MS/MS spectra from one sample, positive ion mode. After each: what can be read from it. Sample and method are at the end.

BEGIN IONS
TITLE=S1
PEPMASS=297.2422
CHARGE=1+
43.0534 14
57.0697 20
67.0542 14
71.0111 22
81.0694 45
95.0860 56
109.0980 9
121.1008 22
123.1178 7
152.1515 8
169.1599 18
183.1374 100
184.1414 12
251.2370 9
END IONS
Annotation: Composition C18H33O3+; not identified further. Confidence 1.00. Retention 11.6 min.
Assigned peaks: 43.0534 C3H7+ | 57.0697 C4H9+ | 67.0542 C5H7+ | 81.0694 C6H9+ | 95.0860 C7H11+ | 121.1008 C9H13+ | 183.1374 C11H19O2+ | 251.2370 C17H31O+ (CH2O2 lost)

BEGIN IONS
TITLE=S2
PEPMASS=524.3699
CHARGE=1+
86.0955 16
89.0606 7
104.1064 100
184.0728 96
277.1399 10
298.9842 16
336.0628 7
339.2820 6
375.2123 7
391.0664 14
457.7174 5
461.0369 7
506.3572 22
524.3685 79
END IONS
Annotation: Lipid: LPC 18:0 (C26H54NO7P, [M+H]+). Retention 11.6 min.
Assigned peaks: 86.0955 C5H12N+ | 104.1064 C5H14NO+ | 184.0728 C5H15NO4P+ | 506.3572 C26H53NO6P+ (H2O lost) | 524.3685 precursor

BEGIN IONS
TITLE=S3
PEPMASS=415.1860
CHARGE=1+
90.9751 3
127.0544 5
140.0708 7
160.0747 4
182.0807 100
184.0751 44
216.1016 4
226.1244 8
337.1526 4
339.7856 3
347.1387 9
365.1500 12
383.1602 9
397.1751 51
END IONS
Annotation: Best formula C22H26N2O6 as [M+H]+; not identified further. Retention 12.2 min.
Assigned peaks: 127.0544 C10H7+ | 140.0708 C7H10NO2+ | 182.0807 C9H12NO3+ | 184.0751 C12H10NO+ | 337.1526 C20H21N2O3+ (C2H6O3 lost) | 347.1387 C21H19N2O3+ (CH8O3 lost) | 365.1500 C21H21N2O4+ (CH6O2 lost) | 383.1602 C21H23N2O5+ (CH4O lost) | 397.1751 C22H25N2O5+ (H2O lost)

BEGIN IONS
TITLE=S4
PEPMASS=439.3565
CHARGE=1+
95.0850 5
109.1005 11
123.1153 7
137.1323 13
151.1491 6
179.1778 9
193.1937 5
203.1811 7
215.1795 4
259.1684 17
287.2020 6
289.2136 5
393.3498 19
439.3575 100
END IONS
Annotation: Composition C30H47O2+; not identified further. Confidence 1.00. Retention 12.3 min.
Assigned peaks: 95.0850 C7H11+ | 109.1005 C8H13+ | 137.1323 C10H17+ | 193.1937 C14H25+ | 215.1795 C16H23+ | 259.1684 C17H23O2+ | 393.3498 C29H45+ (CH2O2 lost) | 439.3575 precursor

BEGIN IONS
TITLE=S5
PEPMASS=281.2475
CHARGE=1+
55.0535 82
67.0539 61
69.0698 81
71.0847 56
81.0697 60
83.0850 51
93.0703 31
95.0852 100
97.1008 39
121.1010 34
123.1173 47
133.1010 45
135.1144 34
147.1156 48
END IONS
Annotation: Composition C18H33O2+; not identified further. Likely class: Fatty Acyls. Confidence 1.00. Retention 12.9 min.
Assigned peaks: 55.0535 C4H7+ | 67.0539 C5H7+ | 69.0698 C5H9+ | 71.0847 C5H11+ | 81.0697 C6H9+ | 83.0850 C6H11+ | 93.0703 C7H9+ | 95.0852 C7H11+ | 97.1008 C7H13+ | 121.1010 C9H13+ | 123.1173 C9H15+ | 133.1010 C10H13+ | 147.1156 C11H15+

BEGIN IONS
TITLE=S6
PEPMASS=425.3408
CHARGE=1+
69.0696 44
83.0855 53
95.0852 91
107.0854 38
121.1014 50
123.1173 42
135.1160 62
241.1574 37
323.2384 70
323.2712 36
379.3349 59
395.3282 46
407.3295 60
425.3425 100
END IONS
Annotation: Composition C29H45O2+; not identified further. Confidence 0.95. Retention 13.2 min.
Assigned peaks: 69.0696 C5H9+ | 83.0855 C6H11+ | 95.0852 C7H11+ | 107.0854 C8H11+ | 121.1014 C9H13+ | 123.1173 C9H15+ | 135.1160 C10H15+ | 241.1574 C17H21O+ | 323.2712 C24H35+ | 379.3349 C28H43+ (CH2O2 lost) | 395.3282 C28H43O+ (CH2O lost) | 407.3295 C29H43O+ (H2O lost) | 425.3425 precursor

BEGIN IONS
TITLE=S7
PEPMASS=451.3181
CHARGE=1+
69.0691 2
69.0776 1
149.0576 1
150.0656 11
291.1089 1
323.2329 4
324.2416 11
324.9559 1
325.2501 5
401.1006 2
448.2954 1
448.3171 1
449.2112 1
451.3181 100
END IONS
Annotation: Composition C28H44NaO3+; not identified further. Another ion of the same compound would help confirm this. Confidence 0.92. Retention 13.3 min.
Assigned peaks: 69.0691 C5H9+ | 149.0576 C7H10NaO2+ | 323.2329 C21H32NaO+ | 324.2416 C21H33NaO+• | 451.3181 precursor

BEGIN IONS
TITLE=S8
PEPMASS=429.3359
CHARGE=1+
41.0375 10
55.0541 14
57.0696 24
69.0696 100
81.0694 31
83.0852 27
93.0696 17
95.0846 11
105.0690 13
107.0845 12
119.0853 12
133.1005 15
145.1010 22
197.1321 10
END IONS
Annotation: [M+H]+ of C28H44O3. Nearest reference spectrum Ergosterol peroxide, CC(C)C(C)C=CC(C)C1CCC2C1(C)CCC1C23C=CC2(CC(O)CCC12C)OO3; the fit is partial, so an isomer is as likely. Retention 13.3 min.
Assigned peaks: 55.0541 C4H7+ | 57.0696 C4H9+ | 69.0696 C5H9+ | 81.0694 C6H9+ | 83.0852 C6H11+ | 93.0696 C7H9+ | 95.0846 C7H11+ | 105.0690 C8H9+ | 107.0845 C8H11+ | 119.0853 C9H11+ | 133.1005 C10H13+ | 145.1010 C11H13+

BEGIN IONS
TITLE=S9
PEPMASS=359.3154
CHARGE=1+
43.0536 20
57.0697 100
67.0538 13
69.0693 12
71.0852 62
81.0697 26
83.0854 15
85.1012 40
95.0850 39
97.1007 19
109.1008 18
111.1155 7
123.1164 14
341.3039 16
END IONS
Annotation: Lipid MG 18:0 (C21H42O4, [M+H]+), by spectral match. Class: monoacylglycerol. Retention 13.5 min.
Assigned peaks: 57.0697 C4H9+ | 67.0538 C5H7+ | 69.0693 C5H9+ | 71.0852 C5H11+ | 81.0697 C6H9+ | 83.0854 C6H11+ | 85.1012 C6H13+ | 95.0850 C7H11+ | 97.1007 C7H13+ | 109.1008 C8H13+ | 111.1155 C8H15+ | 123.1164 C9H15+ | 341.3039 C21H41O3+ (H2O lost)

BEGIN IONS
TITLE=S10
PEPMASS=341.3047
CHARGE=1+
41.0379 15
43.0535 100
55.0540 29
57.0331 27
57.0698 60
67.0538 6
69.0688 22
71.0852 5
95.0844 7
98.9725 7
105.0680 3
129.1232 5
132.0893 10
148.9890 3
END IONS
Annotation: Composition C21H41O3+; not identified further. Confidence 1.00. May be an in-source fragment of S9. Retention 13.5 min.
Assigned peaks: 41.0379 C3H5+ | 43.0535 C3H7+ | 55.0540 C4H7+ | 57.0331 C3H5O+ | 57.0698 C4H9+ | 67.0538 C5H7+ | 69.0688 C5H9+ | 71.0852 C5H11+ | 95.0844 C7H11+

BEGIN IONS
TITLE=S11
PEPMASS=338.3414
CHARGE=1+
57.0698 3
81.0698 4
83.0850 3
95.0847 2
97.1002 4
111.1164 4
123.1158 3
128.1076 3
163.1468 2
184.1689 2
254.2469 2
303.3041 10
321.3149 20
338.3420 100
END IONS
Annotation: Level 3: C22H43NO | [M+H]+ | FA 22:1 amide or isomer. Retention 14.2 min.
Assigned peaks: 81.0698 C6H9+ | 83.0850 C6H11+ | 95.0847 C7H11+ | 97.1002 C7H13+ | 111.1164 C8H15+ | 123.1158 C9H15+ | 128.1076 C7H14NO+ | 163.1468 C12H19+ | 184.1689 C11H22NO+ | 254.2469 C16H32NO+ (C6H12 lost) | 303.3041 C22H39+ (H2O + NH3 lost) | 321.3149 C22H41O+ (NH3 lost) | 338.3420 precursor

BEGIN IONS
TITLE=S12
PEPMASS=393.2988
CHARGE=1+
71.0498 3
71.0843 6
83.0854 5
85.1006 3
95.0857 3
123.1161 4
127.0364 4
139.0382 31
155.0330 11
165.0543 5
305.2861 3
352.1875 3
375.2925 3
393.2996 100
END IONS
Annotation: Composition C24H41O4+; not identified further. Confidence 0.90. Retention 14.3 min.
Assigned peaks: 71.0498 C4H7O+ | 71.0843 C5H11+ | 83.0854 C6H11+ | 85.1006 C6H13+ | 95.0857 C7H11+ | 123.1161 C9H15+ | 139.0382 C7H7O3+ | 155.0330 C7H7O4+ | 165.0543 C9H9O3+ | 393.2996 precursor
Possible structures for C24H40O4 [M+H]+ (probability): 1-(2,3,4-trihydroxyphenyl)octadecan-1-one, CCCCCCCCCCCCCCCCCC(=O)c1ccc(O)c(O)c1O: 0.14 | 4-hydroxy-6-(2-oxononadecyl)pyran-2-one, CCCCCCCCCCCCCCCCCC(=O)Cc1cc(O)cc(=O)o1: 0.10 | 1-(2,4,5-trihydroxyphenyl)octadecan-1-one, CCCCCCCCCCCCCCCCCC(=O)c1cc(O)c(O)cc1O: 0.04 | other: 0.72

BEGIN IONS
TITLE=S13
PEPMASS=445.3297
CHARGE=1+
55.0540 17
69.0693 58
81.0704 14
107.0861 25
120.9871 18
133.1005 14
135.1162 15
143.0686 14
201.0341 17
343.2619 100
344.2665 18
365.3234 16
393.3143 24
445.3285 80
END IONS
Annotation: Composition C28H45O4+; not identified further. Confidence 0.96. Retention 14.4 min.
Assigned peaks: 55.0540 C4H7+ | 69.0693 C5H9+ | 81.0704 C6H9+ | 107.0861 C8H11+ | 133.1005 C10H13+ | 135.1162 C10H15+ | 343.2619 C23H35O2+ | 445.3285 precursor

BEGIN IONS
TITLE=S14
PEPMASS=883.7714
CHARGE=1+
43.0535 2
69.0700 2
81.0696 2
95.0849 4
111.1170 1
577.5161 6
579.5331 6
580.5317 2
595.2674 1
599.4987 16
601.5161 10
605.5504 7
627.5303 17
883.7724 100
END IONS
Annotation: Ion C55H104NaO6+, likely [M+Na]+ of C55H104O6; structure open. Likely class: Glycerolipids. Confidence 0.93. Retention 15.0 min.
Assigned peaks: 43.0535 C3H7+ | 69.0700 C5H9+ | 81.0696 C6H9+ | 95.0849 C7H11+ | 111.1170 C8H15+ | 599.4987 C37H68NaO4+ | 627.5303 C39H72NaO4+ | 883.7724 precursor

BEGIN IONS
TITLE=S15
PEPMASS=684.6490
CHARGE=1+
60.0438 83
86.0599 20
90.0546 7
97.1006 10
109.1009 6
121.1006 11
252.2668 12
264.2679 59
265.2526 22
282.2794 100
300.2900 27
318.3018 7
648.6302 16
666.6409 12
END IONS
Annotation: Composition C42H86NO5+; not identified further. Likely class: Sphingolipids. Confidence 1.00. Retention 16.4 min.
Assigned peaks: 60.0438 C2H6NO+ | 86.0599 C4H8NO+ | 90.0546 C3H8NO2+ | 97.1006 C7H13+ | 109.1009 C8H13+ | 121.1006 C9H13+ | 252.2668 C17H34N+ | 264.2679 C18H34N+ | 265.2526 C18H33O+ | 282.2794 C18H36NO+ | 300.2900 C18H38NO2+ | 648.6302 C42H82NO3+ (2 H2O lost) | 666.6409 C42H84NO4+ (H2O lost)

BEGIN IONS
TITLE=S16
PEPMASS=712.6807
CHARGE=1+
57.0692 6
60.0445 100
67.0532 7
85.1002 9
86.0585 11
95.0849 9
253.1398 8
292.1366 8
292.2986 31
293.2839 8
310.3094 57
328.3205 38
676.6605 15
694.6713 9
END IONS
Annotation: Composition C44H90NO5+; not identified further. Likely class: Sphingolipids. Confidence 1.00. Retention 16.7 min.
Assigned peaks: 57.0692 C4H9+ | 60.0445 C2H6NO+ | 67.0532 C5H7+ | 85.1002 C6H13+ | 95.0849 C7H11+ | 292.2986 C20H38N+ | 293.2839 C20H37O+ | 310.3094 C20H40NO+ | 328.3205 C20H42NO2+ | 676.6605 C44H86NO3+ (2 H2O lost) | 694.6713 C44H88NO4+ (H2O lost)

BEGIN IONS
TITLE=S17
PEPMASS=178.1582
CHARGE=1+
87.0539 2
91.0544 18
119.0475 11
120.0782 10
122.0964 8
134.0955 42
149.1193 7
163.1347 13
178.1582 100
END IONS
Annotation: Ion C12H20N+, likely [M+H]+ of C12H19N; structure open. Confidence 0.95. Retention 18.7 min.
Assigned peaks: 91.0544 C7H7+ (C5H13N lost) | 122.0964 C8H12N+ (C4H8 lost) | 134.0955 C9H12N+ (C3H8 lost) | 149.1193 C10H15N+• | 163.1347 C11H17N+• | 178.1582 precursor
Possible structures for C12H19N [M+H]+ (probability): [2,6-di(propan-2-yl)cyclohexa-2,5-dien-1-ylidene]azanide, CC(C)C1=CCC=C(C(C)C)C1=N: 0.14 | 5-ethyl-N-methyl-2-propan-2-ylaniline, CCc1ccc(C(C)C)c(NC)c1: 0.07 | other: 0.79

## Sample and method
Sample origin: Aspergillus section Flavi
MS platform: Agilent Quadrupole Time-of-Flight LC/MS
Medium: Czapek yeast agar (CYA)
Time: 7 days
Extract: isopropanol:ethyl acetate (1:3) with 1% formic acid
Material: agar culture plugs
Dataset: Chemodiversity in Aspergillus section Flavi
